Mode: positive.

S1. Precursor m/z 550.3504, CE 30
- +++ (40-100%): 119.0492 [C8H7O+] 184.0731 [C5H15NO4P+]
- ++ (10-40%): 105.0701 [C8H9+]
- + (0-10%): 111.0442 [C6H7O2+] 120.0525 129.0546 [C6H9O3+] 265.1064 395.1017
Interpretation: Ion formula C27H53NO8P+; adduct and structure open. Confidence 0.91. RT = 7.3 min

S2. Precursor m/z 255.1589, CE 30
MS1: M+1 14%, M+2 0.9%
- +++ (40-100%): 195.1377 [C12H19O2+]
- ++ (10-40%): 109.1013 [C8H13+] 196.1410
- + (0-10%): 57.0707 [C4H9+] 137.0959 [C9H13O+] 139.0751 [C8H11O2+] 149.1323 [C11H17+] 151.1479 [C11H19+] 167.1428 [C11H19O+] 191.1427 [C13H19O+] 193.1584 [C13H21O+]
Interpretation: Ion formula C14H23O4+; adduct and structure open. Confidence 0.99. RT = 7.3 min

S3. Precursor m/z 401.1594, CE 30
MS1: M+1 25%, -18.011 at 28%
- +++ (40-100%): 119.0492 [C8H7O+]
- + (0-10%): 105.0701 [C8H9+] 120.0525 281.1294
Interpretation: Likely formula C22H24O7 ([M+H]+, ion C22H25O7+). Confidence 0.93. RT = 7.4 min

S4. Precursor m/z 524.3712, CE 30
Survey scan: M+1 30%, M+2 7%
- +++ (40-100%): 104.1072 [C5H14NO+] 184.0731 [C5H15NO4P+]
- + (0-10%): 86.0969 [C5H12N+] 105.0701 [C8H9+] 185.0765 506.3594
Interpretation: Level 3: LPC 18:0 | C26H54NO7P | [M+H]+. RT = 7.4 min

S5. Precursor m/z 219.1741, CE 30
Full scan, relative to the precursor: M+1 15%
- +++ (40-100%): 219.1740 [C15H23O+ (precursor)]
- + (0-10%): 57.0708 [C4H9+] 67.0549 [C5H7+] 81.0704 [C6H9+] 83.0497 [C5H7O+] 85.0653 [C5H9O+] 95.0495 [C6H7O+] 95.0859 [C7H11+] 105.0449 109.1013 [C8H13+] 119.0492 [C8H7O+] 119.0856 [C9H11+] 121.1012 [C9H13+] 133.1011 [C10H13+] 135.0805 [C9H11O+] 135.1167 [C10H15+] 137.0598 141.0003 142.9960 143.9997 147.1168 [C11H15+] 149.1324 [C11H17+] 159.1167 [C12H15+] 161.1322 [C12H17+] 177.1271 [C12H17O+] 203.1428 [C14H19O+] 217.1220 217.1951
Interpretation: Ion formula C15H23O+; adduct and structure open. Confidence 1.00. RT = 7.4 min

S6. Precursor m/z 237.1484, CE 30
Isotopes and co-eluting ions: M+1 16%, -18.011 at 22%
- +++ (40-100%): 57.0707 [C4H9+] 95.0859 [C7H11+] 109.1014 [C8H13+] 123.1169 131.0855 [C10H11+] 135.0804 [C9H11O+] 137.0960 [C9H13O+] 179.1065 [C11H15O2+] 191.1428 [C13H19O+] 193.1585 [C13H21O+] 237.1483 [C14H21O3+ (precursor)]
- ++ (10-40%): 69.0706 [C5H9+] 81.0705 [C6H9+] 83.0860 [C6H11+] 97.1016 [C7H13+] 107.0857 [C8H11+] 116.9682 119.0493 [C8H7O+] 121.1012 [C9H13+] 123.0805 [C8H11O+] 135.1166 [C10H15+] 149.1325 [C11H17+] 151.1115 [C10H15O+] 175.1479 [C13H19+] 177.1272 [C12H17O+] 217.1947 235.1689 235.2054
Interpretation: Ion formula C14H21O3+; adduct and structure open. Confidence 1.00. RT = 7.4 min

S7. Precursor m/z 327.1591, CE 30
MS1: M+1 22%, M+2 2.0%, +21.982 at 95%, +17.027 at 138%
- +++ (40-100%): 195.1377 [C12H19O2+] 255.1585
- + (0-10%): 57.0707 [C4H9+] 119.0492 [C8H7O+] 145.1010 [C11H13+] 311.2209
Interpretation: Ion formula C20H23O4+; adduct and structure open. Confidence 0.94. RT = 7.5 min

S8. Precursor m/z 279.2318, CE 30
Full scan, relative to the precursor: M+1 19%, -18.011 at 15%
- +++ (40-100%): 145.1010 [C11H13+]
- ++ (10-40%): 57.0707 [C4H9+] 69.0705 [C5H9+] 71.0862 [C5H11+] 81.0704 [C6H9+] 83.0860 [C6H11+] 95.0859 [C7H11+] 105.0700 [C8H9+] 109.1013 [C8H13+] 119.0492 [C8H7O+] 121.1013 [C9H13+] 123.1167 149.0232
- + (0-10%): 67.0549 [C5H7+] 85.1017 [C6H13+] 97.1016 [C7H13+] 107.0858 [C8H11+] 111.1169 [C8H15+] 113.0963 [C7H13O+] 119.0856 [C9H11+] 123.0806 [C8H11O+] 133.1011 [C10H13+] 135.1168 [C10H15+] 137.0958 [C9H13O+] 137.1322 [C10H17+] 149.1324 [C11H17+] 225.0667 279.2310 [C18H31O2+ (precursor)]
Interpretation: Ion formula C18H31O2+; adduct and structure open. Confidence 0.99. RT = 7.5 min

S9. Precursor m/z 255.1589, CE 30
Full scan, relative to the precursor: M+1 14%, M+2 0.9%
- +++ (40-100%): 195.1377 [C12H19O2+]
- ++ (10-40%): 109.1014 [C8H13+] 196.1410
- + (0-10%): 57.0707 [C4H9+] 137.0959 [C9H13O+] 139.0752 [C8H11O2+] 149.1323 [C11H17+] 151.1479 [C11H19+] 167.1428 [C11H19O+] 191.1427 [C13H19O+] 193.1585 [C13H21O+]
Interpretation: Ion formula C14H23O4+; adduct and structure open. Confidence 0.99. RT = 7.5 min

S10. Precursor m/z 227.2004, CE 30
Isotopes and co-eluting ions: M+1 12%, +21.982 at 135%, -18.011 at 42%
- +++ (40-100%): 57.0707 [C4H9+] 69.0706 [C5H9+] 81.0704 [C6H9+] 83.0860 [C6H11+] 95.0859 [C7H11+] 97.1015 [C7H13+] 100.1124 107.0857 [C8H11+] 109.1013 [C8H13+] 121.1012 [C9H13+] 123.0805 [C8H11O+] 123.1168 135.1167 141.0002 151.1479 [C11H19+] 169.0858 191.1794 [C14H23+]
- ++ (10-40%): 67.0550 [C5H7+] 71.0862 [C5H11+] 85.0652 [C5H9O+] 109.0650 [C7H9O+] 111.0805 [C7H11O+] 111.1171 [C8H15+] 139.1116 [C9H15O+] 149.0960 149.1323 [C11H17+] 172.0424 209.1647
Interpretation: Likely formula C14H26O2 ([M+H]+, ion C14H27O2+). Confidence 0.91. RT = 7.5 min

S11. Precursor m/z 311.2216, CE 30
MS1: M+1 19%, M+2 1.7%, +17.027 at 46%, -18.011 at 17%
- +++ (40-100%): 195.1377 [C12H19O2+]
- ++ (10-40%): 196.1410 255.1585
- + (0-10%): 57.0707 [C4H9+] 109.1014 [C8H13+] 137.0959 [C9H13O+] 139.0751 [C8H11O2+] 151.1479 [C11H19+] 193.1586 [C13H21O+]
Interpretation: Likely formula C18H30O4 ([M+H]+, ion C18H31O4+). Confidence 0.91. RT = 7.5 min

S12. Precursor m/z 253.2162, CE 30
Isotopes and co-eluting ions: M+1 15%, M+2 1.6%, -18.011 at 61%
- +++ (40-100%): 195.1376 [C12H19O2+]
- ++ (10-40%): 109.1013 [C8H13+]
- + (0-10%): 57.0707 [C4H9+] 95.0859 [C7H11+] 137.0959 [C9H13O+] 139.0751 [C8H11O2+] 149.1323 [C11H17+] 151.1479 [C11H19+] 191.1427 [C13H19O+] 193.1584 [C13H21O+]
Interpretation: Ion formula C16H29O2+; adduct and structure open. Confidence 0.99. RT = 7.5 min

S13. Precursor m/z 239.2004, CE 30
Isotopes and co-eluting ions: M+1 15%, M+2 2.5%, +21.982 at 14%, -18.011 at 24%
- +++ (40-100%): 57.0707 [C4H9+] 69.0706 [C5H9+] 71.0862 [C5H11+] 81.0704 [C6H9+] 83.0861 [C6H11+] 95.0859 [C7H11+] 109.1013 [C8H13+] 113.0598 [C6H9O2+] 121.1013 [C9H13+] 123.0804 [C8H11O+] 123.1169 137.0959 [C9H13O+] 239.2000 [C15H27O2+ (precursor)]
- ++ (10-40%): 85.0289 [C4H5O2+] 85.1017 [C6H13+] 97.1016 [C7H13+] 107.0857 [C8H11+] 109.0650 [C7H9O+] 111.0805 [C7H11O+] 125.0961 [C8H13O+] 127.0752 [C7H11O2+] 131.0854 [C10H11+] 135.1166 [C10H15+] 137.1322 [C10H17+] 163.1478 [C12H19+] 179.1064 221.1897 [C15H25O+] 237.1482
Interpretation: Ion formula C15H27O2+; adduct and structure open. Confidence 1.00. RT = 7.5 min

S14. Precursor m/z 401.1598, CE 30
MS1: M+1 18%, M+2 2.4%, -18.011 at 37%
- +++ (40-100%): 119.0492 [C8H7O+]
- + (0-10%): 57.0707 [C4H9+] 85.0289 [C4H5O2+] 105.0700 [C8H9+] 111.0443 [C6H7O2+] 120.0525 225.0670 231.0776 281.1296
Interpretation: Likely formula C22H24O7 ([M+H]+, ion C22H25O7+). Confidence 0.91. RT = 7.6 min

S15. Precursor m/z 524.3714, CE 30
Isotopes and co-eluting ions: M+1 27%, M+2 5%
- +++ (40-100%): 104.1072 [C5H14NO+] 184.0731 [C5H15NO4P+]
- ++ (10-40%): 105.0701 [C8H9+] 106.0734
- + (0-10%): 86.0969 [C5H12N+] 119.0492 [C8H7O+] 185.0765 339.2886
Interpretation: [M+H]+ of LPC 18:0, C26H54NO7P (rule-based lipid annotation). Branching and the place of the chain on the backbone are not determined. RT = 7.6 min

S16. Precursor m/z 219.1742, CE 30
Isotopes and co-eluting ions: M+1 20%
- +++ (40-100%): 219.1740 [C15H23O+ (precursor)]
- + (0-10%): 53.0394 [C4H5+] 57.0708 [C4H9+] 67.0550 [C5H7+] 83.0497 [C5H7O+] 85.0653 [C5H9O+] 95.0495 [C6H7O+] 95.0859 [C7H11+] 96.0529 105.0450 109.1014 [C8H13+] 119.0492 [C8H7O+] 119.0856 [C9H11+] 121.1012 [C9H13+] 133.1010 [C10H13+] 135.1167 [C10H15+] 137.0594 141.0003 142.9961 143.9995 161.0260 161.1323 [C12H17+] 175.1479 [C13H19+] 177.1272 [C12H17O+] 203.1428 [C14H19O+] 204.1461 217.1220 217.1946
Interpretation: Ion formula C15H23O+; adduct and structure open. Confidence 1.00. RT = 7.6 min

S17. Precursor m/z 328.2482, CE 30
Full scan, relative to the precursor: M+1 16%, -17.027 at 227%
- +++ (40-100%): 119.0493 [C8H7O+] 195.1378 [C12H19O2+] 255.1588 [C14H23O4+]
- ++ (10-40%): 55.0551 [C4H7+] 120.0525 137.0597 [C8H9O2+] 191.1066 196.1412
- + (0-10%): 57.0707 [C4H9+] 95.0859 [C7H11+] 109.1015 [C8H13+] 145.1012 [C11H13+] 187.1116 192.1096 256.1613 295.2261
Interpretation: Ion formula C18H34NO4+; adduct and structure open. Confidence 0.93. RT = 7.6 min

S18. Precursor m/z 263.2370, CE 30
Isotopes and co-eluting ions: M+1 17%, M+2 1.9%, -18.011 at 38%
- +++ (40-100%): 69.0342 [C4H5O+] 81.0705 [C6H9+] 83.0497 [C5H7O+] 95.0860 [C7H11+] 109.1014 [C8H13+] 119.0493 123.1169 245.2261 [C18H29+] 263.2366 [C18H31O+ (precursor)]
- ++ (10-40%): 57.0707 [C4H9+] 67.0550 [C5H7+] 69.0707 [C5H9+] 81.0341 [C5H5O+] 83.0861 [C6H11+] 85.0289 107.0857 [C8H11+] 111.0443 121.1013 [C9H13+] 129.0546 133.1013 [C10H13+] 135.0804 [C9H11O+] 135.1168 [C10H15+] 137.1324 [C10H17+] 147.1168 [C11H15+] 149.1325 [C11H17+] 151.1480 [C11H19+] 161.1323 [C12H17+] 164.9298
Interpretation: Ion formula C18H31O+; adduct and structure open. Confidence 1.00. RT = 7.6 min

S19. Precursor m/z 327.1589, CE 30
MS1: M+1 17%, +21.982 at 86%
- +++ (40-100%): 119.0492 [C8H7O+] 195.1377 [C12H19O2+]
- ++ (10-40%): 55.0551 [C4H7+] 120.0525 137.0596 [C8H9O2+] 191.1064 [C12H15O2+] 213.0672 255.1586 269.1295
- + (0-10%): 57.0707 [C4H9+] 69.0706 [C5H9+] 83.0860 [C6H11+] 95.0859 [C7H11+] 98.9844 109.1013 [C8H13+] 123.1168 192.1097 270.1332
Interpretation: Likely formula C20H22O4 ([M+H]+, ion C20H23O4+). Confidence 0.95. RT = 7.7 min

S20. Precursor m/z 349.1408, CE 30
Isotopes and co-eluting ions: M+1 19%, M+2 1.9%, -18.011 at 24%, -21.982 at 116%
- +++ (40-100%): 57.0707 [C4H9+] 69.0706 [C5H9+] 89.0601 95.0858 [C7H11+] 107.0857 [C8H11+] 109.1014 [C8H13+] 119.0491 [C8H7O+] 123.1168 349.1403 [C20H22NaO4+ (precursor)]
- ++ (10-40%): 81.0704 [C6H9+] 83.0861 [C6H11+] 85.0652 [C5H9O+] 87.0444 [C4H7O2+] 93.0704 [C7H9+] 97.1016 [C7H13+] 111.0805 [C7H11O+] 111.1170 [C8H15+] 119.0855 [C9H11+] 121.1011 [C9H13+] 123.0804 [C8H11O+] 133.0856 135.1167 [C10H15+] 137.0958 [C9H13O+] 145.1010 [C11H13+] 149.1325 [C11H17+] 175.0153 179.1059 331.2625
Interpretation: Tentative composition C20H22NaO4+. Confidence 0.61. RT = 7.7 min

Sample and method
Organism: Cricetulus griseus
Instrument: Thermo Q Exactive Orbitrap
Sample metadata: material: Golgi membrane from CHO cells; extract: acidified chloroform/methanol (1:2); Golgi membrane sample; chromatography: Reversed phase; ACQUITY BEH C8 column (2.1 × 100 mm, 1.7 µm)
Data set: Analysis of short chain phosphatidylcholine (PC) on the Golgi membrane
Accession: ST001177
